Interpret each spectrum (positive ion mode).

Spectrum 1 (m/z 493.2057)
247.107; 100 C13H15N2O3+
188.070; 69 C11H10NO2+
201.100; 52 C12H13N2O+
159.091; 47 C10H11N2+
205.096; 27 C11H13N2O2+
229.097; 19 C13H13N2O2+
130.065; 18 C9H8N+
248.108; 15
146.058; 14 C9H8NO+
170.060; 12 C11H8NO+
Composition C26H29N4O6+; not identified further. Likely class: Carboxylic acids and derivatives. Estimated probability 0.98. tR 4.0 min.

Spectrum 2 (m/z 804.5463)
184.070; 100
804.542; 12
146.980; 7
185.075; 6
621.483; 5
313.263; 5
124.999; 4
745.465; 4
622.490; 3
Composition C46H79NO8P+; not identified further. Likely class: Glycerophospholipids. Estimated probability 0.94. tR 16.6 min.

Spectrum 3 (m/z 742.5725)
184.073; 100
549.488; 14
550.490; 12 C31H69NO4P+
195.001; 8 C3H9NaO6P+
742.571; 7 C40H82NNaO7P+ (precursor)
551.495; 7
185.079; 6
146.979; 4
603.544; 3
Composition C40H82NNaO7P+; not identified further. Likely class: Glycerophospholipids. This ion alone may not settle the call. Estimated probability 0.97. tR 12.4 min.

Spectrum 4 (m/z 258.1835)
258.183; 100 C17H24NO+ (precursor)
215.142; 31 C15H19O+ (loss of C2H5N)
147.079; 22 C10H11O+
213.127; 22 C15H17O+ (loss of C2H7N)
171.078; 14 C12H11O+ (loss of C5H13N)
159.082; 10
173.095; 9 C12H13O+ (loss of C5H11N)
198.102; 8
202.081; 8
135.084; 8
Composition C17H24NO+; not identified further. Likely class: Morphinans. Estimated probability 1.00. tR 4.7 min.

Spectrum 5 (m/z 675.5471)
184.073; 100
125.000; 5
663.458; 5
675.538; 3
Lipid SM 32:1;O2 (C37H75N2O6P, [M+H]+); chains and positions are not fixed. Estimated probability 0.90. tR 12.4 min.

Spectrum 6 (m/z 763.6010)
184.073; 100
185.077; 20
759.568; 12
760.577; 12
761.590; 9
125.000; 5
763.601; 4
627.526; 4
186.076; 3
No confident match or formula. tR 10.0 min.

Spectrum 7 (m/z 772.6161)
184.072; 100
185.078; 16
341.304; 13 C21H41O3+
769.570; 11
146.981; 11
759.569; 8
164.007; 8
770.575; 8
628.526; 8
109.102; 8 C8H13+
Lipid PC O-36:2 (C44H86NO7P, [M+H]+); chains and positions are not fixed. Estimated probability 1.00. tR 11.0 min.

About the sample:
Source: Homo sapiens
Instrument: maXis
This injection: extract: ethyl acetate:methanol:water 2:2:1; clinical group: cystic fibrosis; material: lung tissue
Title: Cystic Fibrosis Human lung tissue
Keywords: cystic fibrosis, human tissue, lung
